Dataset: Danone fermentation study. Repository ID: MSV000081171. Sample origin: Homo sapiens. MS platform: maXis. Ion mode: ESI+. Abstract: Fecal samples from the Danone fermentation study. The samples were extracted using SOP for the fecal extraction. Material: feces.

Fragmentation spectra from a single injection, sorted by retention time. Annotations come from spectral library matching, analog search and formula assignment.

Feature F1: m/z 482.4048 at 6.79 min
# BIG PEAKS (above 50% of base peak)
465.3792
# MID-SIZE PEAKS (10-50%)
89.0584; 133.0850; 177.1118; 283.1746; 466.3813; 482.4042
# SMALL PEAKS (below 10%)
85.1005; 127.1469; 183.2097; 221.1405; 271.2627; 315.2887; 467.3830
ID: Ion C25H56NO7+, likely [M+NH4]+ of C25H52O7; structure open. Confidence 0.90.
Peak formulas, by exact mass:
- m/z 85.1005 C6H13+
- m/z 183.2097 C13H27+
- m/z 283.1746 C12H27O7+
- m/z 465.3792 C25H53O7+ (loss of NH3)
- m/z 482.4042 C25H56NO7+ precursor
Ranked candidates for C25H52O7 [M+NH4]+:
- CCCCCCCCCCCCCOCCOCCOCCOCCOCCOCCO (33%)
- CC(C)CCCCCCCCCCOCCOCCOCCOCCOCCOCCO (15%)
- something else (52%)

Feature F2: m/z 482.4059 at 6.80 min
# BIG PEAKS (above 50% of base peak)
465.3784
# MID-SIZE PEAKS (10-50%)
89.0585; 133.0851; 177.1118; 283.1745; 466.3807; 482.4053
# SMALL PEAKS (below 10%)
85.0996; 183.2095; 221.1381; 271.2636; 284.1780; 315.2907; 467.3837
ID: Ion C25H56NO7+, likely [M+NH4]+ of C25H52O7; structure open. Confidence 0.90.
Peak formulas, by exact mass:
- m/z 283.1745 C12H27O7+
- m/z 465.3784 C25H53O7+ (loss of NH3)
- m/z 482.4053 C25H56NO7+ precursor
Ranked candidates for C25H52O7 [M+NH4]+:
- CCCCCCCCCCCCCOCCOCCOCCOCCOCCOCCO (33%)
- CC(C)CCCCCCCCCCOCCOCCOCCOCCOCCOCCO (15%)
- something else (52%)

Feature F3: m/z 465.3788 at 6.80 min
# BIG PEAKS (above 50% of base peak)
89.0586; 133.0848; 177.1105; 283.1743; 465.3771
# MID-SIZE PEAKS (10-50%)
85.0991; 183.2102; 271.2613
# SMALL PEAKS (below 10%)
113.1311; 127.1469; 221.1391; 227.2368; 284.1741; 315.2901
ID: Ion C25H53O7+, likely [M+H]+ of C25H52O7; structure open. Confidence 0.99.
Peak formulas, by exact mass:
- m/z 183.2102 C13H27+
- m/z 227.2368 C15H31O+
- m/z 271.2613 C17H35O2+
- m/z 283.1743 C12H27O7+
- m/z 315.2901 C19H39O3+
- m/z 465.3771 C25H53O7+ precursor
Ranked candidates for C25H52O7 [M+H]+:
- CCCCCCCCCCCCCOCCOCCOCCOCCOCCOCCO (34%)
- CC(C)CCCCCCCCCCOCCOCCOCCOCCOCCOCCO (13%)
- something else (53%)

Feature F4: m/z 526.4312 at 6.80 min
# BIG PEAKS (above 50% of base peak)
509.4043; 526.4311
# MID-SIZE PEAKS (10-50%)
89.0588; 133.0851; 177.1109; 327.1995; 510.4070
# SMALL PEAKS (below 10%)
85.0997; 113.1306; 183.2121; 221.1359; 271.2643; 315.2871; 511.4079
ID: Ion C27H60NO8+, likely [M+NH4]+ of C27H56O8; structure open. Confidence 0.92.
Peak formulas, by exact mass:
- m/z 327.1995 C14H31O8+
- m/z 509.4043 C27H57O8+ (loss of NH3)
- m/z 526.4311 C27H60NO8+ precursor
Ranked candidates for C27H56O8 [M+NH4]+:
- CCCCCCCCCCCCCOCCOCCOCCOCCOCCOCCOCCO (23%)
- CC(C)CCCCCCCCCCOCCOCCOCCOCCOCCOCCOCCO (16%)
- something else (61%)

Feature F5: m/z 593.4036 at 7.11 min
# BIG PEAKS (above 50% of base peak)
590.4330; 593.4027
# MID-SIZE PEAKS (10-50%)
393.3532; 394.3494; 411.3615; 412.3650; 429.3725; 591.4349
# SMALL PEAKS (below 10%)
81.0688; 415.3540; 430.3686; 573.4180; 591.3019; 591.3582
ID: No confident match or formula.

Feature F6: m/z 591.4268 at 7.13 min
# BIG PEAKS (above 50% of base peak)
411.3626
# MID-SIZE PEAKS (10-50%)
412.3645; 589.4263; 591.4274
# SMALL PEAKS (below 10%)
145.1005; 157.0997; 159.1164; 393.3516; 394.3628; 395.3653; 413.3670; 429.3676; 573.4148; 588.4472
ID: Ion C35H59O7+, likely [M+H]+ of C35H58O7; structure open. Confidence 0.93.
Peak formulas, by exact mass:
- m/z 393.3516 C29H45+
- m/z 411.3626 C29H47O+
- m/z 591.4274 C35H59O7+ precursor
Ranked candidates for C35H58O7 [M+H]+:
- CCC(CCC(C)C1CCC2C3C(=O)C=C4CC(OC5OC(CO)C(O)C(O)C5O)CCC4(C)C3CCC12C)C(C)C (47%)
- something else (53%)

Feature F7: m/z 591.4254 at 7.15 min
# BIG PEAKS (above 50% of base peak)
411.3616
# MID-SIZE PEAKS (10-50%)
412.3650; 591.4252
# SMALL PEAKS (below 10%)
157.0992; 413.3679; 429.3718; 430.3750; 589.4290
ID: Ion C35H59O7+, likely [M+H]+ of C35H58O7; structure open. Confidence 0.95.
Peak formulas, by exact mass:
- m/z 411.3616 C29H47O+
- m/z 429.3718 C29H49O2+
- m/z 591.4252 C35H59O7+ precursor
Ranked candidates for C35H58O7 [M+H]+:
- CCC(CCC(C)C1CCC2C3C(=O)C=C4CC(OC5OC(CO)C(O)C(O)C5O)CCC4(C)C3CCC12C)C(C)C (47%)
- something else (53%)

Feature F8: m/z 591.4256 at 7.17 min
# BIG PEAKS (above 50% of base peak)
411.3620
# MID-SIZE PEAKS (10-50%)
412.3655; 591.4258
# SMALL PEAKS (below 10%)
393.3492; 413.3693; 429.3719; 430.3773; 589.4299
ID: Ion C35H59O7+, likely [M+H]+ of C35H58O7; structure open. Confidence 0.95.
Peak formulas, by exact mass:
- m/z 411.3620 C29H47O+
- m/z 429.3719 C29H49O2+
- m/z 591.4258 C35H59O7+ precursor
Ranked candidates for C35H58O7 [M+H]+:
- CCC(CCC(C)C1CCC2C3C(=O)C=C4CC(OC5OC(CO)C(O)C(O)C5O)CCC4(C)C3CCC12C)C(C)C (47%)
- something else (53%)

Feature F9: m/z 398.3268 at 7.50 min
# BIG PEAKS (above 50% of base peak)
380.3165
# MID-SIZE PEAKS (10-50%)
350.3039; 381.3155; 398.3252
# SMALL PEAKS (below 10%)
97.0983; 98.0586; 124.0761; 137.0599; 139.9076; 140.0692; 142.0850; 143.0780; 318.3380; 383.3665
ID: Ion formula C23H44NO4+; adduct and structure open. Confidence 0.98.
Peak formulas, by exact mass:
- m/z 124.0761 C7H10NO+
- m/z 137.0599 C8H9O2+
- m/z 350.3039 C22H40NO2+ (loss of CH4O2)
- m/z 380.3165 C23H42NO3+ (loss of H2O)
- m/z 398.3252 C23H44NO4+ precursor

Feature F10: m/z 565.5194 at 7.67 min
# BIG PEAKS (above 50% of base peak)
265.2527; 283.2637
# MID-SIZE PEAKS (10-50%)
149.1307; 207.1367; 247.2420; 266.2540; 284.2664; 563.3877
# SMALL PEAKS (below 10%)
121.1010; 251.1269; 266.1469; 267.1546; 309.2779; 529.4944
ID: Ion formula C36H69O4+; adduct and structure open. Confidence 1.00.
Peak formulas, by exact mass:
- m/z 121.1010 C9H13+
- m/z 207.1367 C13H19O2+
- m/z 247.2420 C18H31+
- m/z 265.2527 C18H33O+
- m/z 283.2637 C18H35O2+
- m/z 309.2779 C20H37O2+
- m/z 529.4944 C36H65O2+ (loss of 2 H2O)

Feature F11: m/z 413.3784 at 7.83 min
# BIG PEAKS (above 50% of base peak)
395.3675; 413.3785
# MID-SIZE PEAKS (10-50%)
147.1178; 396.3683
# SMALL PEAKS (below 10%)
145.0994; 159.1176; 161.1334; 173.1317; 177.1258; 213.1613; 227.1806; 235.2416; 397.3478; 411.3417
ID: Ion formula C29H49O+; adduct and structure open. Confidence 0.93.
Peak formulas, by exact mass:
- m/z 173.1317 C13H17+
- m/z 235.2416 C17H31+
- m/z 395.3675 C29H47+ (loss of H2O)
- m/z 397.3478 C28H45O+ (loss of CH4)
- m/z 413.3785 C29H49O+ precursor

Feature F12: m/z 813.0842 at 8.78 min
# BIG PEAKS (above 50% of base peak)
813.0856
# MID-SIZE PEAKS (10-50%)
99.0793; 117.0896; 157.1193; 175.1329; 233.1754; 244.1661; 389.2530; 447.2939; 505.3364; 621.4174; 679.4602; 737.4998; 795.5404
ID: Unknown.

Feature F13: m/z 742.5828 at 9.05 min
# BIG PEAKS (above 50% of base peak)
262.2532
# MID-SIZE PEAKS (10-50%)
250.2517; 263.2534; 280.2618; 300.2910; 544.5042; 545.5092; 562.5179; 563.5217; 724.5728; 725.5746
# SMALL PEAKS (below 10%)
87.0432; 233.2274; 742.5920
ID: Ion formula C42H80NO9+; adduct and structure open. Likely class: Sphingolipids. Confidence 0.99.
Peak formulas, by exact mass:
- m/z 87.0432 C4H7O2+
- m/z 233.2274 C17H29+
- m/z 250.2517 C17H32N+
- m/z 262.2532 C18H32N+
- m/z 280.2618 C18H34NO+
- m/z 300.2910 C18H38NO2+
- m/z 545.5092 C40H65+
- m/z 562.5179 C36H68NO3+
- m/z 724.5728 C42H78NO8+ (loss of H2O)

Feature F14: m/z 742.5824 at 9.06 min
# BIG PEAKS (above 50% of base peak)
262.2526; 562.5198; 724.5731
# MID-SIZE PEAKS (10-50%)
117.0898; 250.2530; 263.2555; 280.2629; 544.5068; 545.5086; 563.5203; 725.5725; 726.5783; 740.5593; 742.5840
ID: Ion C42H80NO9+, likely [M+H]+ of C42H79NO9; structure open. Likely class: Sphingolipids. Confidence 0.98.
Peak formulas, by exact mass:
- m/z 250.2530 C17H32N+
- m/z 262.2526 C18H32N+
- m/z 280.2629 C18H34NO+
- m/z 544.5068 C36H66NO2+
- m/z 562.5198 C36H68NO3+
- m/z 724.5731 C42H78NO8+ (loss of H2O)
- m/z 742.5840 C42H80NO9+ precursor

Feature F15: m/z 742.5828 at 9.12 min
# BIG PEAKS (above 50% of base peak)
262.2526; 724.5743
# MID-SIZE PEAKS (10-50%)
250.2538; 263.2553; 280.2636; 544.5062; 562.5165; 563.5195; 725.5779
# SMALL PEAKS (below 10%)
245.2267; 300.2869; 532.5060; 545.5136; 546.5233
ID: Ion C42H80NO9+, likely [M+H]+ of C42H79NO9; structure open. Likely class: Sphingolipids. Confidence 0.99.
Peak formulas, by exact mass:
- m/z 245.2267 C18H29+
- m/z 250.2538 C17H32N+
- m/z 262.2526 C18H32N+
- m/z 280.2636 C18H34NO+
- m/z 532.5060 C35H66NO2+
- m/z 544.5062 C36H66NO2+
- m/z 545.5136 C33H69O5+
- m/z 546.5233 C36H68NO2+
- m/z 562.5165 C36H68NO3+
- m/z 724.5743 C42H78NO8+ (loss of H2O)
- m/z 725.5779 C42H79NO8+•

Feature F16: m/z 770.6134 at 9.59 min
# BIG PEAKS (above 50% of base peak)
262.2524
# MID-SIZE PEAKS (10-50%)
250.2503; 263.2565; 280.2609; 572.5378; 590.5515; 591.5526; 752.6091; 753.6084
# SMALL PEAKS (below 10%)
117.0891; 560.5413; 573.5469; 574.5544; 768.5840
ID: Lipid HexCer 38:2;O3 (C44H83NO9, [M+H]+); chains and positions are not fixed. Confidence 0.96.
Peak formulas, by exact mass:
- m/z 262.2524 C18H32N+
- m/z 560.5413 C37H70NO2+
- m/z 572.5378 C38H70NO2+
- m/z 574.5544 C38H72NO2+
- m/z 590.5515 C38H72NO3+
- m/z 753.6084 C44H83NO8+•

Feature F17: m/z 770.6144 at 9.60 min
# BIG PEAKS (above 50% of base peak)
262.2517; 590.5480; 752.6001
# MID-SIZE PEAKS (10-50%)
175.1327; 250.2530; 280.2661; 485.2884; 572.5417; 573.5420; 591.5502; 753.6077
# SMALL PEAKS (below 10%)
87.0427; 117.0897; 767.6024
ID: Ion C44H84NO9+, likely [M+H]+ of C44H83NO9; structure open. Confidence 0.98.
Peak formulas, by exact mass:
- m/z 175.1327 C9H19O3+
- m/z 250.2530 C17H32N+
- m/z 262.2517 C18H32N+
- m/z 572.5417 C38H70NO2+
- m/z 590.5480 C38H72NO3+
- m/z 591.5502 C42H71O+
- m/z 752.6001 C44H82NO8+ (loss of H2O)
- m/z 753.6077 C44H83NO8+•

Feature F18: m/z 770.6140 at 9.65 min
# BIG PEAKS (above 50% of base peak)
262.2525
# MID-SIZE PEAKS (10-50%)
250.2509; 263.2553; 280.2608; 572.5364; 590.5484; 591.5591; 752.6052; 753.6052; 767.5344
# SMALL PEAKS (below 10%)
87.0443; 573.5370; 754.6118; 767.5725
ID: Ion C44H84NO9+, likely [M+H]+ of C44H83NO9; structure open. Confidence 0.98.
Peak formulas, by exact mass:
- m/z 87.0443 C4H7O2+
- m/z 262.2525 C18H32N+
- m/z 590.5484 C38H72NO3+
- m/z 752.6052 C44H82NO8+ (loss of H2O)

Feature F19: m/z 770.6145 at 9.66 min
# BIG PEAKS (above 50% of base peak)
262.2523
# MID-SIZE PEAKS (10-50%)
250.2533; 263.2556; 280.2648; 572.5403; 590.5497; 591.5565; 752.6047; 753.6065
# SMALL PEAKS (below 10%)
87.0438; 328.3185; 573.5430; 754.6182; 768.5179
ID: Ion C44H84NO9+, likely [M+H]+ of C44H83NO9; structure open. Likely class: Sphingolipids. Confidence 0.98.
Peak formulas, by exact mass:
- m/z 87.0438 C4H7O2+
- m/z 250.2533 C17H32N+
- m/z 262.2523 C18H32N+
- m/z 572.5403 C38H70NO2+
- m/z 590.5497 C38H72NO3+
- m/z 752.6047 C44H82NO8+ (loss of H2O)
- m/z 753.6065 C44H83NO8+•

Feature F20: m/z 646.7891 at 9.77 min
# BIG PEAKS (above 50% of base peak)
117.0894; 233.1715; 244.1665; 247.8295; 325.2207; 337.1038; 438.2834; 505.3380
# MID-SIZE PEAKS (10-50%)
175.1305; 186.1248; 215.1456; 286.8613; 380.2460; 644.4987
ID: Unassigned.

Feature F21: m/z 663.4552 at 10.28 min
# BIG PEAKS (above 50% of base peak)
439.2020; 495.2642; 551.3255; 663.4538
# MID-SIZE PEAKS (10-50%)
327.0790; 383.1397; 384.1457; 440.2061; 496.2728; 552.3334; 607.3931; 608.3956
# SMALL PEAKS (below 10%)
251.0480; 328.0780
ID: Level 2: Tris(2,4-di-tert-butylphenyl)phosphate | C42H63O4P | [M+H]+ | CC(C)(C)c1ccc(OP(=O)(Oc2ccc(C(C)(C)C)cc2C(C)(C)C)Oc2ccc(C(C)(C)C)cc2C(C)(C)C)c(C(C)(C)C)c1.
Peak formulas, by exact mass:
- m/z 383.1397 C22H24O4P+
- m/z 439.2020 C26H32O4P+
- m/z 495.2642 C30H40O4P+
- m/z 496.2728 C30H41O4P+•
- m/z 551.3255 C34H48O4P+
- m/z 552.3334 C34H49O4P+•
- m/z 607.3931 C38H56O4P+ (loss of C4H8)
- m/z 608.3956 C38H57O4P+•
- m/z 663.4538 C42H64O4P+ precursor

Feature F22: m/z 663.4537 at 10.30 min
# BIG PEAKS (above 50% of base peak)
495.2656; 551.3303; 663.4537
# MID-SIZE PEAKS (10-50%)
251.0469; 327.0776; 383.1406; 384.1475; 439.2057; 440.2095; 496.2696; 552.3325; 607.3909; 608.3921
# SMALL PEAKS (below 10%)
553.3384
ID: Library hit: Tris(2,4-di-tert-butylphenyl)phosphate; C42H63O4P; [M+H]+; CC(C)(C)c1cc(C(C)(C)C)ccc1OP(=O)(Oc1ccc(C(C)(C)C)cc1C(C)(C)C)Oc1ccc(C(C)(C)C)cc1C(C)(C)C.
Peak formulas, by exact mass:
- m/z 327.0776 C18H16O4P+
- m/z 383.1406 C22H24O4P+
- m/z 384.1475 C22H25O4P+•
- m/z 495.2656 C30H40O4P+
- m/z 551.3303 C34H48O4P+
- m/z 607.3909 C38H56O4P+ (loss of C4H8)
- m/z 663.4537 C42H64O4P+ precursor

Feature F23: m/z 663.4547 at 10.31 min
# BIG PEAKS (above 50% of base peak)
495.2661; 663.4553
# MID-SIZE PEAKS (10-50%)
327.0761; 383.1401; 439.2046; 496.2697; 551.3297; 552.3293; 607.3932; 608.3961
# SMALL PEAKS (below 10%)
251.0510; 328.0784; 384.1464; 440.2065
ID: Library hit: Tris(2,4-di-tert-butylphenyl)phosphate; C42H63O4P; [M+H]+; O(c1ccc(C(C)(C)C)cc1C(C)(C)C)P(=O)(Oc1ccc(C(C)(C)C)cc1C(C)(C)C)Oc1ccc(C(C)(C)C)cc1C(C)(C)C.
Peak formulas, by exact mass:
- m/z 327.0761 C18H16O4P+
- m/z 383.1401 C22H24O4P+
- m/z 439.2046 C26H32O4P+
- m/z 495.2661 C30H40O4P+
- m/z 551.3297 C34H48O4P+
- m/z 607.3932 C38H56O4P+ (loss of C4H8)
- m/z 663.4553 C42H64O4P+ precursor

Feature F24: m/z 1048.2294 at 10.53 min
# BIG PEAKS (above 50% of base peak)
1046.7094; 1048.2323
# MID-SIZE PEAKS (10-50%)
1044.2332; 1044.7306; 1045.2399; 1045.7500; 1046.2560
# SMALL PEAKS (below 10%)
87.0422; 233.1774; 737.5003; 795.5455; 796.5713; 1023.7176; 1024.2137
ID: No confident match or formula.

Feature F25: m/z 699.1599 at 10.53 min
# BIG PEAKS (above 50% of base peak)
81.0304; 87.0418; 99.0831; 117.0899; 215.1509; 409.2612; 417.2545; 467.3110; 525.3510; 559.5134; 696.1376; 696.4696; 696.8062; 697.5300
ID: Unknown.

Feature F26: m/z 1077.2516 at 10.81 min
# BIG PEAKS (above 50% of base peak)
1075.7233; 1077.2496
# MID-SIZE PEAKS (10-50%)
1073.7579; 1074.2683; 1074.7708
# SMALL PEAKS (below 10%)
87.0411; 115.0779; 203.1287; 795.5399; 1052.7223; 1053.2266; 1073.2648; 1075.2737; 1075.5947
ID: Unknown.

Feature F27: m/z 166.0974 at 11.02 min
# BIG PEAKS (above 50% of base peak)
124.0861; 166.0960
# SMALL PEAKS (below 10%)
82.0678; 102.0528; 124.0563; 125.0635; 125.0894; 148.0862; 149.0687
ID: Ion C8H12N3O+, likely [M+H]+ of C8H11N3O; structure open. Confidence 0.98.
Peak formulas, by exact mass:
- m/z 124.0861 C6H10N3+ (loss of C2H2O)
- m/z 148.0862 C8H10N3+ (loss of H2O)
- m/z 166.0960 C8H12N3O+ precursor
Ranked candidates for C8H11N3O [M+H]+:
- N-(4,6-dimethylpyrimidin-2-yl)acetamide, CC(=O)Nc1nc(C)cc(C)n1 (5%)
- N-(2,5-dimethylpyrimidin-4-yl)acetamide, CC(=O)Nc1nc(C)ncc1C (in silico) (5%)
- something else (90%)
